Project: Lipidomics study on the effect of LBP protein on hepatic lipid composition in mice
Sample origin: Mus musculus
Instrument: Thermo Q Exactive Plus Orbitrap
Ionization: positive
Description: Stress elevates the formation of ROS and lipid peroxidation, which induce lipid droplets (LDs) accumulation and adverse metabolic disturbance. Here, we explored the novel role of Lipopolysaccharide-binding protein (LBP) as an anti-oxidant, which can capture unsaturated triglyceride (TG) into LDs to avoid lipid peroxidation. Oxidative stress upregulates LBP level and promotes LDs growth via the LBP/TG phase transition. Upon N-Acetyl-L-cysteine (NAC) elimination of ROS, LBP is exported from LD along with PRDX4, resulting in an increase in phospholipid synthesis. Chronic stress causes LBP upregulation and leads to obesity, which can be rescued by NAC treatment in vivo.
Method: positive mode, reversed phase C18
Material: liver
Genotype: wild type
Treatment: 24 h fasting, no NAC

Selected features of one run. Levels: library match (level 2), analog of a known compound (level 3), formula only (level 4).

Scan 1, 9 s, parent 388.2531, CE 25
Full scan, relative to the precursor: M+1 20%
(89.0601; 999)(C4H9O2+) (133.0858; 912)(C6H13O3+)
(177.1117; 424)(C8H17O4+) (371.2257; 415)
Call: Octaethylene glycol, OCCOCCOCCOCCOCCOCCOCCOCCO or a close isomer (C16H34O9, [M+NH4]+). Likely class: Organooxygen compounds. Confidence 0.93.
Candidates for C16H34O9 [M+NH4]+, with the chance of each: 0.46 Octaethylene glycol, OCCOCCOCCOCCOCCOCCOCCOCCO; 0.54 something else

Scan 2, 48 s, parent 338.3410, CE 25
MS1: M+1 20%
(338.3413; 999)(precursor) (321.3155; 463)(C22H41O+ (NH3 lost))
(88.1126; 442)(C5H14N+) (97.1017; 430)(C7H13+)
(121.1012; 315)(C9H13+) (81.0705; 292)(C6H9+)
(230.8385; 275) (149.1322; 269)(C11H17+)
(135.1169; 268)(C10H15+) (137.0359; 268)
Call: The ion is C22H44NO+. Confidence 0.92.

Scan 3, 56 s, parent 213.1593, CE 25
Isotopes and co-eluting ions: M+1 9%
(213.1592; 999)(precursor) (153.1019; 376)(C8H13N2O+ (C3H8O lost))
(195.1492; 103)(C11H19N2O+ (H2O lost)) (116.0704; 42)(C5H10NO2+ (C6H11N lost))
(177.0907; 36) (124.0759; 31)(C7H10NO+ (C4H11NO lost))
(152.1071; 24)(C9H14NO+ (C2H7NO lost)) (195.1014; 15)
(88.1123; 15) (196.1686; 13)
Call: The ion is C11H21N2O2+. Confidence 0.99.

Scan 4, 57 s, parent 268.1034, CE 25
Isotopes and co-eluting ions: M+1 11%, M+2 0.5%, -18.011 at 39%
(136.0615; 999)(C5H6N5+ protonated adenine) (268.1031; 294)(precursor)
(133.0493; 12)
Call: C10H13N5O4, seen as [M+H]+; assigned to Adenosine, Nc1ncnc2c1ncn2C1OC(CO)C(O)C1O. Likely class: Purine nucleosides. Confidence 0.90.
Candidates for C10H13N5O4 [M+H]+, with the chance of each: 0.90 Adenosine, Nc1ncnc2c1ncn2C1OC(CO)C(O)C1O; 0.10 something else

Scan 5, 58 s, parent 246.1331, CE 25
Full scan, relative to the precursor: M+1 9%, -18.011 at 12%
(200.1277; 999)(C10H18NO3+ (CH2O2 lost)) (228.1226; 839)(C11H18NO4+ (H2O lost))
(85.0288; 837)(C4H5O2+) (246.1340; 501)(precursor)
(187.0960; 380)(C9H15O4+ (C2H5NO lost)) (182.1172; 222)(C10H16NO2+ (CH2O2 + H2O lost))
(218.1383; 180)(C10H20NO4+ (CO lost)) (86.0967; 180)(C5H12N+)
(131.0577; 156) (210.1116; 68)
Call: Level 3: CAR 4:1;O | C11H19NO5 | [M+H]+.

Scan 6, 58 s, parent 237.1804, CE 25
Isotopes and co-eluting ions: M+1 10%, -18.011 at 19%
(120.1019; 999)(C5H14NO2+) (102.0916; 66)(C5H12NO+)
(219.1698; 15) (237.1822; 11)(precursor)
Call: The ion is C10H25N2O4+. Confidence 0.95.

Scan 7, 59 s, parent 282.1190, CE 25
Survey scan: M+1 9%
(150.0772; 999)(C6H8N5+) (282.1172; 60)(precursor)
(136.0615; 35) (246.0790; 25)
(247.2418; 12) (179.1152; 11)
(135.1164; 11) (102.0915; 10)
Call: The ion is C11H16N5O4+. Confidence 0.95.

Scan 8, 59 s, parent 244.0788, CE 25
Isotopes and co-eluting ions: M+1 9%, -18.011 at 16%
(244.0786; 999)(precursor) (226.0682; 146)(C8H13NNaO5+ (H2O lost))
(112.0508; 125) (85.0289; 83)(C4H5O2+)
(185.0804; 59) (143.0314; 23)(C4H8NaO4+)
(124.0369; 19)(C4H7NNaO2+) (141.0477; 12)
(185.9592; 11) (226.0156; 11)
Call: Ion C8H15NNaO6+, likely [M+Na]+ of C8H15NO6; structure open. Likely class: Organooxygen compounds. Confidence 0.98.
Candidates for C8H15NO6 [M+Na]+, with the chance of each: 0.23 N-Acetyl-D-Mannosamine, CC(=O)NC(C=O)C(O)C(O)C(O)CO; 0.11 N-acetylglucosamine, CC(=O)NC1C(O)OC(CO)C(O)C1O; 0.03 O=CCNC1C(O)OC(CO)C(O)C1O; 0.63 something else

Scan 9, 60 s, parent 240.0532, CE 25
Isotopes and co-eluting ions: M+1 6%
(240.0534; 999)(precursor) (222.0426; 552)(C7H12NO5S+ (H2O lost))
(204.0322; 455)(C7H10NO4S+ (2 H2O lost)) (180.0323; 293)(C5H10NO4S+ (C2H4O2 lost))
(138.0217; 263)(C3H8NO3S+) (126.0219; 115)(C2H8NO3S+)
(168.0320; 100)(C4H10NO4S+ (C3H4O2 lost)) (196.0829; 59)(C6H14NO6+ (CS lost))
(225.1377; 50) (97.0287; 30)(C5H5O2+)
Call: The ion is C7H14NO6S+. Confidence 0.97.
Candidates for C7H15NO7S [M+H-H2O]+, with the chance of each: 0.22 O=CC(O)C(O)C(O)CNCCS(=O)(=O)O (in silico); 0.78 something else

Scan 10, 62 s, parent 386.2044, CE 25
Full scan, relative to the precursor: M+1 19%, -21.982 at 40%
(386.2045; 999)(precursor) (89.0600; 82)
(133.0856; 62) (147.1015; 39)(C7H15O3+)
(103.0758; 36)(C5H11O2+) (299.0263; 19)
(369.2444; 16) (177.1118; 12)
(208.0307; 12) (161.1165; 11)
Call: Ion C19H29N3NaO4+, likely [M+Na]+ of C19H29N3O4; structure open. Likely class: Polypeptides. This ion alone may not settle the call. Confidence 0.92.

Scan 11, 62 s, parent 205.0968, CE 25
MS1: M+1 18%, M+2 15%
(188.0702; 999)(C11H10NO2+ (NH3 lost)) (146.0596; 324)(C9H8NO+ (C2H5NO lost))
(144.0805; 57)(C10H10N+ (CH3NO2 lost)) (159.0915; 49)(C10H11N2+ (CH2O2 lost))
(205.1004; 19) (132.0806; 19)(C9H10N+ (C2H3NO2 lost))
(170.0596; 17)(C11H8NO+ (H2O + NH3 lost)) (118.0730; 15)
(149.0231; 15) (118.0655; 14)(C8H8N+ (C3H5NO2 lost))
Call: Tryptophan, C11H12N2O2, [M+H]+, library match (level 2). SMILES NC(Cc1c[nH]c2ccccc12)C(=O)O Alternative with the same formula: O=C(O)CNCc1c[nH]c2ccccc12. Belongs to Indoles and derivatives.

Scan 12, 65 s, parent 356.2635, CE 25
(89.0600; 999)(C4H9O2+) (103.0755; 952)(C5H11O2+)
(147.1014; 815)(C7H15O3+) (339.2385; 389)(C16H35O7+ (NH3 lost))
(117.0908; 348)(C6H13O2+) (205.1432; 284)
(161.1169; 252)(C8H17O3+) (133.0859; 240)(C6H13O3+)
(183.1494; 171) (89.0720; 159)
Call: Ion C16H38NO7+, likely [M+NH4]+ of C16H34O7; structure open. Likely class: Organooxygen compounds. Confidence 0.94.
Candidates for C16H34O7 [M+NH4]+, with the chance of each: 0.07 OCCCOCCCOCCCOCCCOCCOCCO (in silico); 0.04 CC(O)COC(C)COC(C)COC(C)COCCOCCO; 0.89 something else

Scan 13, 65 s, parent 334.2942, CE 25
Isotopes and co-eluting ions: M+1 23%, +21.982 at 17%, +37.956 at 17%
(334.2941; 999)(precursor) (272.2577; 172)(C16H34NO2+ (C2H6O2 lost))
(228.2318; 64)(C14H30NO+) (316.2834; 8)
(146.1178; 7)(C7H16NO2+) (161.0917; 6)
Call: The ion is C18H40NO4+. Confidence 0.98.

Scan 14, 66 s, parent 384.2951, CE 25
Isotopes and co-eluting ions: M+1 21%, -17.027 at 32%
(89.0600; 999)(C4H9O2+) (117.0909; 800)(C6H13O2+)
(103.0757; 648)(C5H11O2+) (131.1066; 617)(C7H15O2+)
(145.1223; 542)(C8H17O2+) (175.1326; 443)(C9H19O3+)
(101.0964; 409)(C6H13O+) (87.0809; 379)(C5H11O+)
(159.1377; 363)(C9H19O2+) (367.2690; 350)(C18H39O7+ (NH3 lost))
Call: Ion C18H42NO7+, likely [M+NH4]+ of C18H38O7; structure open. Likely class: Organooxygen compounds. Confidence 0.95.
Candidates for C18H38O7 [M+NH4]+, with the chance of each: 0.11 CCCOCCOCCOCCOCCOCCOCCOCCC; 0.89 something else

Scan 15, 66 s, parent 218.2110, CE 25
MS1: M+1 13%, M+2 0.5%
(218.2111; 999)(precursor) (200.2007; 30)(C12H26NO+ (H2O lost))
(106.0866; 17) (88.0761; 15)
(102.0916; 6)
Call: The ion is C12H28NO2+. Confidence 1.00.

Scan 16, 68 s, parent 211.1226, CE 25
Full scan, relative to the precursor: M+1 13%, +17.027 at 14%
(211.1227; 999)(precursor) (169.0882; 34)(C12H11N+•)
(118.0654; 22)(C8H8N+ (C6H7N lost)) (119.0729; 20)(C8H9N+•)
(194.0972; 17)(C14H12N+ (NH3 lost)) (95.0861; 13)(C7H11+)
(184.1121; 12)(C13H14N+ (HCN lost)) (175.1479; 10)
(133.1012; 9)(C10H13+ (C4H2N2 lost)) (109.1012; 9)
Call: The ion is C14H15N2+. Confidence 0.99.

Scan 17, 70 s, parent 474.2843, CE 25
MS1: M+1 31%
(119.0856; 999)(C9H11+) (135.0802; 191)(C9H11O+)
(415.2108; 109)(C24H31O6+ (C3H9N lost)) (281.1372; 53)
(147.0646; 26) (129.0544; 20)
(456.3479; 17) (133.0644; 17)
(301.2231; 16) (313.2722; 14)
Call: The ion is C27H40NO6+. Confidence 0.91.

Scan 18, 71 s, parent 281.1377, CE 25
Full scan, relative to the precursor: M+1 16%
(135.0803; 999)(C9H11O+) (107.0857; 255)(C8H11+)
(129.0546; 124)(C6H9O3+) (111.0442; 108)(C6H7O2+)
(85.0288; 107)(C4H5O2+) (147.0647; 88)(C6H11O4+)
(91.0394; 88)(C3H7O3+) (83.0495; 88)(C5H7O+)
(119.0855; 78)(C9H11+) (81.0339; 45)(C5H5O+)
Call: The ion is C15H21O5+. Confidence 0.99.
Candidates for C15H22O6 [M+H-H2O]+, with the chance of each: 0.10 Cc1ccc(C2OC(CO)C(O)C(C(O)CO)O2)cc1C; 0.05 Cc1ccc(C2OCC(O)C(C(O)C(O)CO)O2)cc1C; 0.85 something else

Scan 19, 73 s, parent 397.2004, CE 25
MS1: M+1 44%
(119.0855; 999)(C9H11+) (133.0645; 35)
(397.1982; 30)(precursor) (199.1113; 26)
(91.0546; 20) (135.0802; 16)
(171.1164; 15) (111.0443; 15)
(83.0495; 11)
Call: The ion is C24H29O5+. Confidence 0.96.

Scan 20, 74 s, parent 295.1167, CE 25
(133.0646; 999)(C9H9O+) (97.0287; 121)(C5H5O2+)
(151.0748; 73)(C9H11O2+) (277.2165; 63)
(127.0390; 62)(C6H7O3+) (103.0752; 33)
(107.0854; 30) (99.0442; 28)
(95.0855; 25) (85.0287; 24)
Call: The ion is C15H19O6+. Confidence 1.00.

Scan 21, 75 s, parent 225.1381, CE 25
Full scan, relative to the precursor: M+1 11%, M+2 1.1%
(225.1381; 999)(precursor) (183.0913; 235)(C12H11N2+ (C3H6 lost))
(166.0647; 75)(C12H8N+ (C3H9N lost)) (182.0835; 25)(C12H10N2+•)
(167.0729; 8)
Call: Ion C15H17N2+, likely [M+H]+ of C15H16N2; structure open. Confidence 0.99.

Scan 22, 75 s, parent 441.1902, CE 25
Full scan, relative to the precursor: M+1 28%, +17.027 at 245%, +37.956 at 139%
(119.0855; 999)(C9H11+) (135.0802; 51)(C9H11O+)
(91.0545; 19) (441.1914; 15)(precursor)
(107.0856; 14) (133.0648; 10)
Call: Ion formula probably C25H29O7+. This ion alone may not settle the call. Confidence 0.72.

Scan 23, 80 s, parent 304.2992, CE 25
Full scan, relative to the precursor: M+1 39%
(304.2991; 999)(precursor) (212.2369; 113)(C14H30N+ (C7H8 lost))
(91.0545; 96)(C7H7+) (76.0723; 14)
(76.0778; 7)
Call: The ion is C21H38N+. Likely class: Benzene and substituted derivatives. Confidence 1.00.

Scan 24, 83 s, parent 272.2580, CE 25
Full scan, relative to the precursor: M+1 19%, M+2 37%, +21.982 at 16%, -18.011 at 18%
(254.2472; 999)(C16H32NO+ (H2O lost)) (272.2580; 460)(precursor)
(100.0758; 32) (86.0606; 13)
Call: Ion C16H34NO2+, likely [M+H]+ of C16H33NO2; structure open. Confidence 0.98.

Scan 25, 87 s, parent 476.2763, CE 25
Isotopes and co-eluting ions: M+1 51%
(335.2572; 999)(C21H35O3+) (116.0529; 75)
(81.0704; 72)(C6H9+) (95.0858; 65)(C7H11+)
(93.0699; 50)(C7H9+) (163.1478; 50)(C12H19+)
(243.2108; 48)(C18H27+) (121.1011; 43)(C9H13+)
(135.1164; 35) (304.2623; 32)
Call: Level 3: LPE 18:3 | C23H42NO7P | [M+H]+.

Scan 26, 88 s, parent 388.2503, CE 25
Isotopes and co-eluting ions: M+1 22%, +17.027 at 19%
(126.0219; 999)(C2H8NO3S+) (263.2363; 125)(C18H31O+)
(388.2505; 103)(precursor) (245.2258; 62)(C18H29+)
(95.0858; 53)(C7H11+) (81.0704; 46)(C6H9+)
(109.1014; 45)(C8H13+) (123.1164; 31)(C9H15+)
(108.0115; 21)(C2H6NO2S+) (121.1014; 20)(C9H13+)
Call: Lipid FA 18:2 amide of taurine (C20H37NO4S, [M+H]+), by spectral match. Compound class: N-acyl amide.

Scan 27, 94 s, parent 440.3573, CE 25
(89.0601; 999)(C4H9O2+) (133.0858; 705)(C6H13O3+)
(423.3306; 332)(C22H47O7+ (NH3 lost)) (177.1118; 253)(C8H17O4+)
(85.1016; 242)(C6H13+) (283.1746; 188)(C12H27O7+)
(229.2162; 144)(C14H29O2+) (185.1898; 66)(C12H25O+)
(141.1637; 61)(C10H21+) (273.2410; 52)
Call: Ion C22H50NO7+, likely [M+NH4]+ of C22H46O7; structure open. Likely class: Organooxygen compounds. Confidence 0.99.
Candidates for C22H46O7 [M+NH4]+, with the chance of each: 0.45 CCCCCCCCCCOCCOCCOCCOCCOCCOCCO; 0.06 CC(C)CCCCCCCOCCOCCOCCOCCOCCOCCO; 0.49 something else

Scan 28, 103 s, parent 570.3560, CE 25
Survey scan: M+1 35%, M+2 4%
(184.0730; 999)(C5H15NO4P+) (104.1072; 79)(C5H14NO+)
(185.0764; 62) (570.3510; 54)(precursor)
(186.0774; 41)(C8H12NO4+) (86.0968; 41)(C5H12N+)
(552.3402; 22) (124.9999; 17)
Call: LPC 22:5, C30H52NO7P, [M+H]+; lysophosphatidylcholine by its class-specific fragments.

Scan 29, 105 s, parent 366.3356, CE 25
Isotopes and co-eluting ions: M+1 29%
(307.2624; 999)(C20H35O2+ (C3H9N lost)) (366.3358; 843)(precursor)
(95.0858; 93)(C7H11+) (81.0703; 85)(C6H9+)
(109.1012; 47)(C8H13+) (123.1167; 25)
(83.0858; 20) (137.1324; 15)
(97.1017; 13) (121.1009; 12)
Call: The ion is C23H44NO2+. Confidence 1.00.

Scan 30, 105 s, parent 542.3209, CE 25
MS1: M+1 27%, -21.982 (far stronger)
(483.2473; 999)(C23H41NaO7P+ (C3H9N lost)) (146.9815; 570)(C2H5NaO4P+)
(104.1072; 403)(C5H14NO+) (542.3210; 365)(precursor)
(337.2727; 242)(C19H38NaO3+) (86.0968; 161)(C5H12N+)
(184.0731; 64) (359.2549; 59)(C21H36NaO3+)
(439.2231; 12) (81.0700; 12)
Call: The ion is C26H50NNaO7P+. Likely class: Glycerophospholipids. Confidence 0.98.

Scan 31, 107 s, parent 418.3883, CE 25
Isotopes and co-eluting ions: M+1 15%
(418.3879; 999)(precursor) (356.3514; 130)(C22H46NO2+ (C2H6O2 lost))
(312.3253; 44)(C20H42NO+) (156.0767; 6)
(400.3794; 6)(C24H50NO3+ (H2O lost)) (110.0716; 5)
Call: The ion is C24H52NO4+. Confidence 0.95.

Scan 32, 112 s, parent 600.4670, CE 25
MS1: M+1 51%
(133.0857; 999)(C6H13O3+) (89.0601; 979)(C4H9O2+)
(177.1118; 388)(C8H17O4+) (415.2529; 363)(C18H39O10+)
(104.1072; 245) (559.1788; 112)
(184.0727; 79) (221.1379; 71)(C10H21O5+)
(87.0444; 51)(C4H7O2+) (371.2240; 48)
Call: The ion is C30H66NO10+. Likely class: Organooxygen compounds. Confidence 1.00.

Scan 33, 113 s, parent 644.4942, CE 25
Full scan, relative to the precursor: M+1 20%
(89.0600; 999)(C4H9O2+) (133.0857; 886)(C6H13O3+)
(177.1118; 304)(C8H17O4+) (459.2781; 195)
(85.1015; 68)(C6H13+) (117.0911; 57)(C6H13O2+)
(87.0445; 57)(C4H7O2+) (644.4896; 53)(precursor)
(221.1379; 46)(C10H21O5+) (257.2460; 39)
Call: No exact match. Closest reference: Polidocanol, CCCCCCCCCCCCOCCOCCOCCOCCOCCOCCOCCOCCOCCO ([M+NH4]+ 600.4681), shifted by +44.0262 (+C2H4O). That gives C32H66O11 ([M+NH4]+). The link is tentative.

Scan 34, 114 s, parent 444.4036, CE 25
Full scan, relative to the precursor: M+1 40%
(444.4044; 999)(precursor) (382.3670; 143)(C24H48NO2+ (C2H6O2 lost))
(182.0808; 82) (338.3409; 52)(C22H44NO+)
(136.0754; 46)(C8H10NO+) (165.0541; 30)
(111.0963; 12) (426.3907; 9)
(132.1017; 7)(C6H14NO2+) (111.1060; 6)
Call: The ion is C26H54NO4+. Confidence 0.99.
Candidates for C26H53NO4 [M+H]+, with the chance of each: 0.16 CCCCCCCCC=CCCCCCCCCN(CCOCCO)CCOCCO; 0.84 something else

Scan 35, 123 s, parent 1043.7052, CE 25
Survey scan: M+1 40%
(184.0729; 999)(C5H15NO4P+) (522.3542; 818)
(104.1071; 432)(C5H14NO+) (504.3440; 115)(C26H51NO6P+)
(1043.7010; 76)(precursor) (496.3389; 65)
(548.3701; 40) (86.0968; 36)
(536.3705; 15) (258.1097; 12)
Call: The ion is C52H105N2O14P2+. Likely class: Glycerophospholipids. Confidence 0.99.

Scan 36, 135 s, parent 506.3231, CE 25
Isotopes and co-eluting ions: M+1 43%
(365.3040; 999) (104.1072; 156)(C5H14NO+)
(334.3088; 73) (184.0730; 54)(C5H15NO4P+)
(95.0859; 52)(C7H11+) (86.0968; 42)(C5H12N+)
(81.0704; 39) (291.2693; 38)
(155.0094; 31) (109.1003; 29)
Call: Precursor ion composition C25H49NO7P+; no structure assigned.

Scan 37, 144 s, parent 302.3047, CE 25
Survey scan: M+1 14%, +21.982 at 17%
(302.3046; 999)(precursor) (284.2944; 33)(C18H38NO+ (H2O lost))
(106.0863; 8) (88.0761; 7)
Call: The ion is C18H40NO2+. Confidence 1.00.

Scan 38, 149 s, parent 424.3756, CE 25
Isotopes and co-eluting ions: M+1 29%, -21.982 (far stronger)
(424.3760; 999)(precursor) (85.0289; 21)(C4H5O2+)
(106.0896; 12) (89.0601; 10)
(133.0858; 8) (239.1481; 7)
(106.0984; 6) (227.8254; 6)
Call: The ion is C24H51NNaO3+. This ion alone may not settle the call. Confidence 0.96.
